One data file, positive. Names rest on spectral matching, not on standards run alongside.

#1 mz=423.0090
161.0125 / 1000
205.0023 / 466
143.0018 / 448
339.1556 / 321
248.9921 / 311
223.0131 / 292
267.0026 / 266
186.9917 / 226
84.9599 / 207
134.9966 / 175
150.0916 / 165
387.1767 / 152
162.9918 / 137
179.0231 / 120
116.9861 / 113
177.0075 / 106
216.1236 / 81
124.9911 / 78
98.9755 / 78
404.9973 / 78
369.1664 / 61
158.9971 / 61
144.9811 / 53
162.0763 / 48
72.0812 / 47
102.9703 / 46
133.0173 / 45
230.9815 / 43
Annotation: Precursor ion composition C10H17O14P2+; no structure assigned. Elutes at 5.2 min.

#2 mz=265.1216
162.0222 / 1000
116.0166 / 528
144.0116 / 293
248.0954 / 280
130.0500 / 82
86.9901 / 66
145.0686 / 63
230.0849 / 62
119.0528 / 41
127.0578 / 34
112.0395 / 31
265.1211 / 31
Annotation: Composition C10H21N2O4S+; not identified further. Likely class: Carboxylic acids and derivatives. Elutes at 5.2 min.
Structure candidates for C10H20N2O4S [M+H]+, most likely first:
- 3-methylbutanol-cysteinylglycinezwitterion, CC(C)(CCO)SCC(N)C(=O)NCC(=O)O: 0.17
- none of these: 0.83

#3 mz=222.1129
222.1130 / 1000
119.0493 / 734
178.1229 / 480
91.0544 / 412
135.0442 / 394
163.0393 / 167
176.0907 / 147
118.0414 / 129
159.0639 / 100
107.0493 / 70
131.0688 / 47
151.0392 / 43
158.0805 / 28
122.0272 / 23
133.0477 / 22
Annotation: Composition C12H16NO3+; not identified further. Elutes at 5.2 min.

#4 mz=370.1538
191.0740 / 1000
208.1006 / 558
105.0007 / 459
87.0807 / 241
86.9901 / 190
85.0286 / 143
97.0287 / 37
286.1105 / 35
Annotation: Ion C14H28NO8S+, likely [M+H]+ of C14H27NO8S; structure open. Elutes at 5.2 min.

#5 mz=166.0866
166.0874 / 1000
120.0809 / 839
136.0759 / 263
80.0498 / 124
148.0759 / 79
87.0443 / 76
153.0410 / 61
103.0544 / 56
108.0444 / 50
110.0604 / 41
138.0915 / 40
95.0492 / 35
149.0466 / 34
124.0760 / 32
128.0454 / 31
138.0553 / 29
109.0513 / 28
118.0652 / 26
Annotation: Main product ions: 136.0759 C8H10NO+, 120.0809 C8H10N+, 80.0498 C5H6N+. Composition C9H12NO2+; not identified further. Elutes at 5.2 min.

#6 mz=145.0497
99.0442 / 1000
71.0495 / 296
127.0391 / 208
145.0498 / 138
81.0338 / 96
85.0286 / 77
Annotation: Composition C6H9O4+; not identified further. Elutes at 5.2 min.

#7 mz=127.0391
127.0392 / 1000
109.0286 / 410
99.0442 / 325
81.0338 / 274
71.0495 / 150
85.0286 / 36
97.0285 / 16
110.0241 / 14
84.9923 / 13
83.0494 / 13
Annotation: Assigned ions: 109.0286 C6H5O2+, 99.0442 C5H7O2+. Composition C6H7O3+; not identified further. Elutes at 5.2 min.

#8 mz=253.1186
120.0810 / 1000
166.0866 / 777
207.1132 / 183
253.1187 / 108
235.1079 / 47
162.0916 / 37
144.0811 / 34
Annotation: The precursor loses H2O (water) to 235.1079, CH2O2 (formic acid (or H2O + CO)) to 207.1132, C3H5NO2 (a serine residue) to 166.0866. Marker ions: 120.0810 phenylalanine immonium. Formula C12H16N2O4, ion [M+H]+. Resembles Ser-phe (NC(CO)C(=O)NC(Cc1ccccc1)C(=O)O) but not peak for peak; possibly an isomer. (Organic acids and derivatives / Carboxylic acids and derivatives). Elutes at 5.3 min.

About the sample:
Organism or sample type: Solanum lycopersicum
MS platform: Q Exactive
Sample: method: Scherzo column, positive ESI, Q Exactive; extract: methanol-water (1:1); material: Endocarp
Project: Tomato Endophyte Positive Mode
Keywords: Tomato, Endophyte
Accession: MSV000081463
